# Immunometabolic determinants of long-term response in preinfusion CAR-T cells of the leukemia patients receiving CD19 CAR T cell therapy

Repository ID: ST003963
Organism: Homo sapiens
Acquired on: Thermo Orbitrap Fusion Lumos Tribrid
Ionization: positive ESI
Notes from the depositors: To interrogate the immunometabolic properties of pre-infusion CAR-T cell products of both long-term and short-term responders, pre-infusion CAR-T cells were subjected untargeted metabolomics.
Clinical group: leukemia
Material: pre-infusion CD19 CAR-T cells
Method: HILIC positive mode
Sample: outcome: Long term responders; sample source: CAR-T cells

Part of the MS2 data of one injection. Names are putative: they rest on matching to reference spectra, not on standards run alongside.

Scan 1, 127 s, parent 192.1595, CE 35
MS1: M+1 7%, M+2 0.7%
55.054	4
56.049	4
59.049	15	C3H7O+ (loss of C6H15NO2)
70.065	4
81.070	4	C6H9+ (loss of C3H13NO3)
96.081	3	C6H10N+ (loss of C3H12O3)
98.096	53	C6H12N+ (loss of C3H10O3)
114.091	4	C6H12NO+ (loss of C3H10O2)
116.107	13	C6H14NO+ (loss of C3H8O2)
138.128	3	C9H16N+ (loss of 3 H2O)
156.138	19	C9H18NO+ (loss of 2 H2O)
174.149	73	C9H20NO2+ (loss of H2O)
192.160	100	C9H22NO3+ (precursor)
ID: Putatively Triisopropanolamine (C9H21NO3, [M+H]+): CC(O)CN(CC(C)O)CC(C)O

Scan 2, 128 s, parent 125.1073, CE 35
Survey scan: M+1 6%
57.070	4	C4H9+ (loss of C3H4N2)
69.045	12	C3H5N2+ (loss of C4H8)
79.054	1	C6H7+ (loss of CH6N2)
81.070	1	C6H9+ (loss of CH4N2)
83.060	3	C4H7N2+ (loss of C3H6)
95.060	3	C5H7N2+ (loss of C2H6)
97.076	1	C5H9N2+ (loss of C2H4)
107.060	1
108.081	1	C7H10N+ (loss of NH3)
109.076	14	C6H9N2+ (loss of CH4)
110.084	17
125.107	100	C7H13N2+ (precursor)
ID: Ion formula C7H13N2+; adduct and structure open. Estimated probability 1.00.

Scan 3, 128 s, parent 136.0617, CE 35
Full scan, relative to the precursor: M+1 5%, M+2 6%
67.029	1	C3H3N2+ (loss of C2H3N3)
68.049	1
91.054	3
92.024	4	C4H2N3+ (loss of CH4N2)
94.040	4	C4H4N3+ (loss of CH2N2)
95.060	2
96.068	1
109.051	1	C4H5N4+ (loss of HCN)
109.076	2
119.035	22	C5H3N4+ (loss of NH3)
121.089	4
136.062	100	C5H6N5+ (precursor)
ID: C5H5N5, [M+H]+: Adenine or an isomer (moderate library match). Nc1ncnc2[nH]cnc12

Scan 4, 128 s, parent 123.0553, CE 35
53.039	5	C4H5+ (loss of C2H2N2O)
55.054	4
67.054	6
78.034	3	C5H4N+ (loss of CH3NO)
79.054	8
80.049	41	C5H6N+ (loss of HNCO)
80.058	8
81.070	7
82.053	3
93.070	2
95.049	3
95.060	2
95.086	4
96.044	16	C5H6NO+ (loss of HCN)
105.070	2
106.029	2	C6H4NO+ (loss of NH3)
106.065	2
107.069	3
108.057	2
108.076	4
123.055	100	C6H7N2O+ (precursor)
ID: [M+H]+ of C6H6N2O. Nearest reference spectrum Nicotinamide, NC(=O)c1cccnc1; the fit is partial, so an isomer is as likely. Alternative with the same formula: Isonicotinamide (NC(=O)c1ccncc1).

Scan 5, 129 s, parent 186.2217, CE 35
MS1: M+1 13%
57.070	10	C4H9+ (loss of C8H19N)
67.054	2
74.096	5	C4H12N+ (loss of C8H16)
81.070	2
83.086	2	C6H11+ (loss of C6H17N)
116.885	2
121.966	2
123.081	2
126.091	2
130.159	22	C8H20N+ (loss of C4H8)
168.047	2
168.138	2
186.222	100	C12H28N+ (precursor)
ID: Ion formula C12H28N+; adduct and structure open. Estimated probability 1.00.

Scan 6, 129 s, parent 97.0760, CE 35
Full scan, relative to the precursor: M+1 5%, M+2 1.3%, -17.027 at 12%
54.034	45	C3H4N+ (loss of C2H5N)
57.045	37	C2H5N2+ (loss of C3H4)
57.070	4	C4H9+ (loss of CN2)
71.060	4	C3H7N2+ (loss of C2H2)
71.068	5
81.045	100	C4H5N2+ (loss of CH4)
81.070	5
ID: Ion formula C5H9N2+; adduct and structure open. Estimated probability 0.97.

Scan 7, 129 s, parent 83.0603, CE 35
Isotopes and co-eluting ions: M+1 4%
55.054	3
56.049	15	C3H6N+ (loss of HCN)
77.041	1
80.055	1
83.060	100	C4H7N2+ (precursor)
ID: Ion formula C4H7N2+; adduct and structure open. Possibly formed in the source. Estimated probability 1.00.

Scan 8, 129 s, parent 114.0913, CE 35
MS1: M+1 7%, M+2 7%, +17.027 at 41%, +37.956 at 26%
53.039	1	C4H5+ (loss of C2H7NO)
54.083	1
55.018	2	C3H3O+ (loss of C3H9N)
55.054	11	C4H7+ (loss of C2H5NO)
56.050	1	C3H6N+ (loss of C3H6O)
58.065	1	C3H8N+ (loss of C3H4O)
60.044	14	C2H6NO+ (loss of C4H6)
66.961	1
68.049	1	C4H6N+ (loss of C2H6O)
69.070	4	C5H9+ (loss of CH3NO)
70.065	2	C4H8N+ (loss of C2H4O)
72.044	1	C3H6NO+ (loss of C3H6)
72.081	14	C4H10N+ (loss of C2H2O)
73.065	4	C4H9O+ (loss of C2H3N)
79.054	4	C6H7+ (loss of H2O + NH3)
80.050	1	C5H6N+ (loss of CH6O)
86.060	2	C4H8NO+ (loss of C2H4)
91.053	1
91.057	1
96.081	5	C6H10N+ (loss of H2O)
97.065	1	C6H9O+ (loss of NH3)
97.076	10
114.091	100	C6H12NO+ (precursor)
ID: Ion formula C6H12NO+; adduct and structure open. Estimated probability 1.00.

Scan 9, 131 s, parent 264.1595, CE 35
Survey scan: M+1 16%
88.076	21	C4H10NO+ (loss of C11H12O2)
121.065	17	C8H9O+ (loss of C7H13NO2)
128.107	18	C7H14NO+ (loss of C8H8O2)
149.096	100	C10H13O+ (loss of C5H9NO2)
177.091	6	C11H13O2+ (loss of C4H9NO)
264.160	70	C15H22NO3+ (precursor)
ID: Ion formula C15H22NO3+; adduct and structure open. Likely class: Organooxygen compounds. Estimated probability 1.00.

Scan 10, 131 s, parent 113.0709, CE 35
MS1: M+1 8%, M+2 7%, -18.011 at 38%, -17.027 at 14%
54.034	26	C3H4N+ (loss of C2H5NO)
55.054	10	C4H7+ (loss of CH2N2O)
56.049	24	C3H6N+ (loss of C2H3NO)
58.065	25	C3H8N+ (loss of C2HNO)
59.049	16	C3H7O+ (loss of C2H2N2)
60.045	6	C2H6NO+ (loss of C3H3N)
67.054	5
68.049	23	C4H6N+ (loss of CH3NO)
69.045	15	C3H5N2+ (loss of C2H4O)
69.070	4
70.065	17	C4H8N+ (loss of HNCO)
71.060	11	C3H7N2+ (loss of C2H2O)
83.060	100	C4H7N2+ (loss of CH2O)
84.068	8
84.081	17
85.076	12	C4H9N2+ (loss of CO)
86.060	68	C4H8NO+ (loss of HCN)
95.060	35	C5H7N2+ (loss of H2O)
96.044	6	C5H6NO+ (loss of NH3)
96.081	11
111.054	4
113.071	66	C5H9N2O+ (precursor)
ID: Likely formula C5H8N2O ([M+H]+, ion C5H9N2O+). Estimated probability 0.84.

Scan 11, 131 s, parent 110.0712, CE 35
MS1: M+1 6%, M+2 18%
65.039	4
67.029	3	C3H3N2+ (loss of C2H5N)
67.042	6
68.049	5	C4H6N+ (loss of CH2N2)
68.995	18
69.045	29	C3H5N2+ (loss of C2H3N)
73.926	2
82.065	6
83.060	3	C4H7N2+ (loss of HCN)
93.045	8	C5H5N2+ (loss of NH3)
94.065	4
110.071	100	C5H8N3+ (precursor)
ID: Ion formula C5H8N3+; adduct and structure open. Estimated probability 1.00.

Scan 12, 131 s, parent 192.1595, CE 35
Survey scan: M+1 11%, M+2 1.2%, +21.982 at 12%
55.054	4	C4H7+ (loss of C5H15NO3)
56.050	4	C3H6N+ (loss of C6H16O3)
58.065	3	C3H8N+ (loss of C6H14O3)
59.049	16	C3H7O+ (loss of C6H15NO2)
70.065	4	C4H8N+ (loss of C5H14O3)
81.070	5	C6H9+ (loss of C3H13NO3)
96.081	3	C6H10N+ (loss of C3H12O3)
98.097	57	C6H12N+ (loss of C3H10O3)
114.091	4	C6H12NO+ (loss of C3H10O2)
116.107	12	C6H14NO+ (loss of C3H8O2)
156.138	22	C9H18NO+ (loss of 2 H2O)
174.149	73	C9H20NO2+ (loss of H2O)
192.160	100	C9H22NO3+ (precursor)
ID: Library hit: Triisopropanolamine; C9H21NO3; [M+H]+; CC(O)CN(CC(C)O)CC(C)O.

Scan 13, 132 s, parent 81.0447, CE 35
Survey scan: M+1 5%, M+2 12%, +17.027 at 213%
54.034	100	C3H4N+ (loss of HCN)
79.054	7
81.045	26	C4H5N2+ (precursor)
ID: Likely formula C4H4N2 ([M+H]+, ion C4H5N2+). Estimated probability 0.91.
Candidates, with the chance of each: Pyrimidine, c1cncnc1 as [M+H]+: 15% | 1H-imidazol-5-ylmethanol, OCc1cnc[nH]1 as [M+H-H2O]+: 7% | Pyrazine, c1cnccn1 as [M+H]+: 3% | other: 75%

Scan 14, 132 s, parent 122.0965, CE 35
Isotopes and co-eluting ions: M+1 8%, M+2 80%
53.039	14	C4H5+ (loss of C4H7N)
55.054	7	C4H7+ (loss of C4H5N)
67.054	12	C5H7+ (loss of C3H5N)
78.034	8	C5H4N+ (loss of C3H8)
79.054	16	C6H7+ (loss of C2H5N)
80.049	100	C5H6N+ (loss of C3H6)
80.058	18
81.070	19	C6H9+ (loss of C2H3N)
82.073	5
95.049	10
95.060	5
95.086	9	C7H11+ (loss of HCN)
96.044	40
105.070	4	C8H9+ (loss of NH3)
106.029	4
106.065	5	C7H8N+ (loss of CH4)
107.068	8
108.057	5
108.076	13
ID: Ion formula C8H12N+; adduct and structure open. Estimated probability 0.97.

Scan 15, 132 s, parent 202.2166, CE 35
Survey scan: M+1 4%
58.065	7	C3H8N+ (loss of C9H20O)
86.097	5	C5H12N+ (loss of C7H16O)
100.112	33	C6H14N+ (loss of C6H14O)
142.159	100	C9H20N+ (loss of C3H8O)
161.082	5
184.207	6	C12H26N+ (loss of H2O)
202.217	64	C12H28NO+ (precursor)
ID: Likely formula C12H27NO ([M+H]+, ion C12H28NO+). Likely class: Organonitrogen compounds. Estimated probability 0.96.
Candidates for C12H27NO [M+H]+, with the chance of each: 4-(dibutylamino)butan-2-ol, CCCCN(CCCC)CCC(C)O (in silico): 17% | other: 83%

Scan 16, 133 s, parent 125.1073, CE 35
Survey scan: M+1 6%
57.070	5	C4H9+ (loss of C3H4N2)
69.045	13	C3H5N2+ (loss of C4H8)
79.054	1	C6H7+ (loss of CH6N2)
81.070	2	C6H9+ (loss of CH4N2)
83.060	3	C4H7N2+ (loss of C3H6)
95.060	3	C5H7N2+ (loss of C2H6)
107.060	1
109.076	15	C6H9N2+ (loss of CH4)
110.084	17
125.108	100	C7H13N2+ (precursor)
ID: Ion formula C7H13N2+; adduct and structure open. Estimated probability 1.00.

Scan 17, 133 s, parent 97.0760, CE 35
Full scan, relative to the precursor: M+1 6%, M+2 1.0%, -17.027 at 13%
56.049	2	C3H6N+ (loss of C2H3N)
69.045	2	C3H5N2+ (loss of C2H4)
70.065	15	C4H8N+ (loss of HCN)
82.053	1
97.076	100	C5H9N2+ (precursor)
ID: Ion formula C5H9N2+; adduct and structure open. Estimated probability 1.00.

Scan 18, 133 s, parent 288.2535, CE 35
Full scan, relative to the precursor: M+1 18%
57.070	10	C4H9+
70.065	19	C4H8N+
88.076	66	C4H10NO+
95.085	4	C7H11+ (loss of C9H23NO3)
106.086	100	C4H12NO2+ (loss of C12H22O)
227.201	39	C14H27O2+ (loss of C2H7NO)
288.254	26	C16H34NO3+ (precursor)
ID: [M+H]+ of Lauryl diethanolamide (C16H33NO3); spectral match. C(CCCC)CCCCCCC(=O)N(CCO)CCO Branching and double-bond position are not determined by this spectrum.
